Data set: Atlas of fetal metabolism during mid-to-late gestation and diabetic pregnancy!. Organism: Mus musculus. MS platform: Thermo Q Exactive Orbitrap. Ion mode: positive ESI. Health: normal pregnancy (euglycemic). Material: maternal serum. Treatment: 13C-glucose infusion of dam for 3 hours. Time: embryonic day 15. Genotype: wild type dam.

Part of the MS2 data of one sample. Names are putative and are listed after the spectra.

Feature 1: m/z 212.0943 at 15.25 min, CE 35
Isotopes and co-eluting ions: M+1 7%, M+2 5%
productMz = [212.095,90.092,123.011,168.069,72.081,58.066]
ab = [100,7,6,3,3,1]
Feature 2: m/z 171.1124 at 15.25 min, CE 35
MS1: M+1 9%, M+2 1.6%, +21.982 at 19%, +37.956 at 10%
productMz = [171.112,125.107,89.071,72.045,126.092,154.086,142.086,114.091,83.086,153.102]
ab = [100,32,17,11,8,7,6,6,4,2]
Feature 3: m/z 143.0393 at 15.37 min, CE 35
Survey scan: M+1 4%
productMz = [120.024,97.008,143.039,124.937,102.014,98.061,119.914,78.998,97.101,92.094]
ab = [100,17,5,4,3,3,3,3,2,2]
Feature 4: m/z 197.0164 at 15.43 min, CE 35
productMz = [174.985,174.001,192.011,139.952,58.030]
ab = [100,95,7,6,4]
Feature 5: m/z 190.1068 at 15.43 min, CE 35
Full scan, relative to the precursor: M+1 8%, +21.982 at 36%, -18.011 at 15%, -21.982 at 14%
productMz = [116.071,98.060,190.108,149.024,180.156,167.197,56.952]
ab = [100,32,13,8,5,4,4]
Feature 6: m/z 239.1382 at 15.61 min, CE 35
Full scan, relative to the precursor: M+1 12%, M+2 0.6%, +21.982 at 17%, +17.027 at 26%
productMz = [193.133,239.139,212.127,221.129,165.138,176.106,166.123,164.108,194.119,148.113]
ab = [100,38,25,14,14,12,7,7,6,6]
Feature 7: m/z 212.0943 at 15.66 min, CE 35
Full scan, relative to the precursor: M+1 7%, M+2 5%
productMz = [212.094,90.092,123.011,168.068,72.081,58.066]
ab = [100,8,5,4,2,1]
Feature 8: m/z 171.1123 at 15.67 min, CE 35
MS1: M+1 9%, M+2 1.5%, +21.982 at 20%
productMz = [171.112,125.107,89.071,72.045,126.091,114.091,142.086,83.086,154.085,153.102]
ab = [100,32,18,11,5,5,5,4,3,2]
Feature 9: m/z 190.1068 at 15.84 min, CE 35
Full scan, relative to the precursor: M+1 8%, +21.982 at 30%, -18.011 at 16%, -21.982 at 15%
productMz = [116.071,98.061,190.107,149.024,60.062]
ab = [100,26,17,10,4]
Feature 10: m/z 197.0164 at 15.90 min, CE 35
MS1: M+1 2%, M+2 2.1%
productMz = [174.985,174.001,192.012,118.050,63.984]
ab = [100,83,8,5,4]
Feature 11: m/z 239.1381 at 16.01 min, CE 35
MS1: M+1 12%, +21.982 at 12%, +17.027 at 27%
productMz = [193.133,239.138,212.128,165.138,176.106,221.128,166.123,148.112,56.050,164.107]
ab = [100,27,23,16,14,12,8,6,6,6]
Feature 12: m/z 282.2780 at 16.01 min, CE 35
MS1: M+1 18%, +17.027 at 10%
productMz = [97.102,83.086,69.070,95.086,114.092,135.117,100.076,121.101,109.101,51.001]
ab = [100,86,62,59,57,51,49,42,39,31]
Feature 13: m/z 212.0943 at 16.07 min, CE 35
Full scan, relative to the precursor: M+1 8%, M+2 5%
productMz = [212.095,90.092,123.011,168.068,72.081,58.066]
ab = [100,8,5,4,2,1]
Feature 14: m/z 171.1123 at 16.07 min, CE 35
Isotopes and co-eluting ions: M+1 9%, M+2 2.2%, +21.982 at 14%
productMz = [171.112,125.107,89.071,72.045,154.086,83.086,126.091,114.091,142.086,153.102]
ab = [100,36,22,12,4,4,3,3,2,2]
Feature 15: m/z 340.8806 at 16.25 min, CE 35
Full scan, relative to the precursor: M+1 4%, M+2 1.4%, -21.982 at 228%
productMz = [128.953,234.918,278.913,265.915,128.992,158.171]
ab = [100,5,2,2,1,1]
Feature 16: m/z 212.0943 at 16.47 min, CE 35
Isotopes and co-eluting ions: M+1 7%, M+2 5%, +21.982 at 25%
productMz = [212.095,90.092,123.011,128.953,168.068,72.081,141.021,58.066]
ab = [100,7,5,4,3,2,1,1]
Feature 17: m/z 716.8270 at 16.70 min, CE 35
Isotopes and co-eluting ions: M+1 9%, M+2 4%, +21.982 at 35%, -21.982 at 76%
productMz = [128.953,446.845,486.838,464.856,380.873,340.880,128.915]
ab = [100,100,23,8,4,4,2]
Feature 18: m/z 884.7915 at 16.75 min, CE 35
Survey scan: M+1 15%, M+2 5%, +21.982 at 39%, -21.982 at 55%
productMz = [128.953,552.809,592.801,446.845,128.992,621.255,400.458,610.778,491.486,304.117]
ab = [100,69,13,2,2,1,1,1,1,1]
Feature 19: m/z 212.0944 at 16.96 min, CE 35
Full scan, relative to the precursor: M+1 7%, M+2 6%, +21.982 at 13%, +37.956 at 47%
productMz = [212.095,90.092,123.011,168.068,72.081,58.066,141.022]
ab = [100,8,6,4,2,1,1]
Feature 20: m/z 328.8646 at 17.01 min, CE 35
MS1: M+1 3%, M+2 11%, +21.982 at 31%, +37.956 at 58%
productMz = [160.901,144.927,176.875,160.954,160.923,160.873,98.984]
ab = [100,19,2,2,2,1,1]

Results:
1 (212.0943): Composition C7H18NO4S+; not identified further. Class: Organic sulfonic acids and derivatives.
Peaks: 212.095 C7H18NO4S+ (precursor) | 168.069 C5H14NO3S+ loss of C2H4O | 123.011 C3H7O3S+ loss of C4H11NO | 90.092 C4H12NO+ | 72.081 C4H10N+ | 58.066 C3H8N+
2 (171.1124): Composition C8H15N2O2+; not identified further.
Peaks: 171.112 C8H15N2O2+ (precursor) | 154.086 C8H12NO2+ loss of NH3 | 153.102 C8H13N2O+ loss of H2O | 142.086 C7H12NO2+ loss of CH3N | 126.092 C7H12NO+ loss of CH3NO | 125.107 C7H13N2+ loss of CH2O2 | 114.091 C6H12NO+ loss of C2H3NO | 89.071 C3H9N2O+ loss of C5H6O | 83.086 C6H11+ loss of C2H4N2O2 | 72.045 C3H6NO+ loss of C5H9NO
Candidates for C8H14N2O2 [M+H]+, with the chance of each: 1,5-diazecane-2,6-dione, O=C1CCCCNC(=O)CCN1: 0.10 | not listed: 0.90
3 (143.0393): Not annotated.
4 (197.0164): No annotation.
5 (190.1068): Composition C8H16NO4+; not identified further. Class: Carboxylic acids and derivatives. (p = 1.00).
Peaks: 190.108 C8H16NO4+ (precursor) | 116.071 C5H10NO2+ loss of C3H6O2 | 98.060 C5H8NO+ loss of C3H8O3
6 (239.1382): Composition C12H19N2O3+; not identified further. Class: Carboxylic acids and derivatives. (p = 0.98).
Peaks: 239.139 C12H19N2O3+ (precursor) | 221.129 C12H17N2O2+ loss of H2O | 212.127 C11H18NO3+ loss of HCN | 193.133 C11H17N2O+ loss of CH2O2 | 176.106 C11H14NO+ loss of CH5NO2 | 166.123 C10H16NO+ loss of C2H3NO2 | 165.138 C10H17N2+ loss of C2H2O3 | 164.108 C10H14NO+ loss of C2H5NO2 | 148.113 C10H14N+ loss of C2H5NO3
Candidates for C12H18N2O3 [M+H]+, with the chance of each: O=C(O)C1C2CNCC(C2)C2CCCC(=O)N21: 0.04 | 2-amino-6-(2-formyl-5-methylpyrrol-1-yl)hexanoic acid, Cc1ccc(C=O)n1CCCCC(N)C(=O)O (in silico): 0.04 | O=C(O)C1CC2(CN1)CC1(CCCC1)NC2=O: 0.03 | not listed: 0.89
7 (212.0943): Composition C7H18NO4S+; not identified further. Class: Organic sulfonic acids and derivatives. (p = 1.00).
Peaks: 212.094 C7H18NO4S+ (precursor) | 168.068 C5H14NO3S+ loss of C2H4O | 123.011 C3H7O3S+ loss of C4H11NO | 90.092 C4H12NO+ | 72.081 C4H10N+ | 58.066 C3H8N+
Candidates for C7H17NO4S [M+H]+, with the chance of each: C[N+](C)(CCO)CCCS(=O)(=O)[O-]: 0.30 | not listed: 0.70
8 (171.1123): Composition C8H15N2O2+; not identified further. (p = 0.99).
Peaks: 171.112 C8H15N2O2+ (precursor) | 154.085 C8H12NO2+ loss of NH3 | 153.102 C8H13N2O+ loss of H2O | 142.086 C7H12NO2+ loss of CH3N | 126.091 C7H12NO+ loss of CH3NO | 125.107 C7H13N2+ loss of CH2O2 | 114.091 C6H12NO+ loss of C2H3NO | 89.071 C3H9N2O+ loss of C5H6O | 83.086 C6H11+ loss of C2H4N2O2 | 72.045 C3H6NO+ loss of C5H9NO
Candidates for C8H14N2O2 [M+H]+, with the chance of each: 1,5-diazecane-2,6-dione, O=C1CCCCNC(=O)CCN1: 0.10 | not listed: 0.90
9 (190.1068): Composition C8H16NO4+; not identified further. Class: Carboxylic acids and derivatives. (p = 1.00).
Peaks: 190.107 C8H16NO4+ (precursor) | 116.071 C5H10NO2+ loss of C3H6O2 | 98.061 C5H8NO+ loss of C3H8O3
10 (197.0164): Unassigned.
11 (239.1381): Composition C12H19N2O3+; not identified further. Class: Carboxylic acids and derivatives.
Peaks: 239.138 C12H19N2O3+ (precursor) | 221.128 C12H17N2O2+ loss of H2O | 212.128 C11H18NO3+ loss of HCN | 193.133 C11H17N2O+ loss of CH2O2 | 176.106 C11H14NO+ loss of CH5NO2 | 166.123 C10H16NO+ loss of C2H3NO2 | 165.138 C10H17N2+ loss of C2H2O3 | 164.107 C10H14NO+ loss of C2H5NO2 | 148.112 C10H14N+ loss of C2H5NO3 | 56.050 C3H6N+
Candidates for C12H18N2O3 [M+H]+, with the chance of each: O=C(O)C1C2CNCC(C2)C2CCCC(=O)N21: 0.04 | 2-amino-6-(2-formyl-5-methylpyrrol-1-yl)hexanoic acid, Cc1ccc(C=O)n1CCCCC(N)C(=O)O (in silico): 0.04 | O=C(O)C1CC2(CN1)CC1(CCCC1)NC2=O: 0.03 | not listed: 0.89
12 (282.2780): Composition C18H36NO+; not identified further. Class: Fatty Acyls. (p = 1.00).
Peaks: 135.117 C10H15+ | 121.101 C9H13+ | 114.092 C6H12NO+ | 109.101 C8H13+ | 100.076 C5H10NO+ | 97.102 C7H13+ | 95.086 C7H11+ | 83.086 C6H11+ | 69.070 C5H9+
13 (212.0943): Composition C7H18NO4S+; not identified further. Class: Organic sulfonic acids and derivatives. (p = 1.00).
Peaks: 212.095 C7H18NO4S+ (precursor) | 168.068 C5H14NO3S+ loss of C2H4O | 123.011 C3H7O3S+ loss of C4H11NO | 90.092 C4H12NO+ | 72.081 C4H10N+ | 58.066 C3H8N+
14 (171.1123): Composition C8H15N2O2+; not identified further. (p = 0.99).
Peaks: 171.112 C8H15N2O2+ (precursor) | 154.086 C8H12NO2+ loss of NH3 | 153.102 C8H13N2O+ loss of H2O | 142.086 C7H12NO2+ loss of CH3N | 126.091 C7H12NO+ loss of CH3NO | 125.107 C7H13N2+ loss of CH2O2 | 114.091 C6H12NO+ loss of C2H3NO | 89.071 C3H9N2O+ loss of C5H6O | 83.086 C6H11+ loss of C2H4N2O2 | 72.045 C3H6NO+ loss of C5H9NO
Candidates for C8H14N2O2 [M+H]+, with the chance of each: 1,5-diazecane-2,6-dione, O=C1CCCCNC(=O)CCN1: 0.10 | not listed: 0.90
15 (340.8806): Unknown.
16 (212.0943): Composition C7H18NO4S+; not identified further. Class: Organic sulfonic acids and derivatives. (p = 1.00).
Peaks: 212.095 C7H18NO4S+ (precursor) | 168.068 C5H14NO3S+ loss of C2H4O | 141.021 C3H9O4S+ loss of C4H9N | 123.011 C3H7O3S+ loss of C4H11NO | 90.092 C4H12NO+ | 72.081 C4H10N+ | 58.066 C3H8N+
Candidates for C7H17NO4S [M+H]+, with the chance of each: C[N+](C)(CCO)CCCS(=O)(=O)[O-]: 0.30 | not listed: 0.70
17 (716.8270): Unknown.
18 (884.7915): Not annotated.
19 (212.0944): Composition C7H18NO4S+; not identified further. Class: Organic sulfonic acids and derivatives. (p = 1.00).
Peaks: 212.095 C7H18NO4S+ (precursor) | 168.068 C5H14NO3S+ loss of C2H4O | 141.022 C3H9O4S+ loss of C4H9N | 123.011 C3H7O3S+ loss of C4H11NO | 90.092 C4H12NO+ | 72.081 C4H10N+ | 58.066 C3H8N+
20 (328.8646): Not annotated.
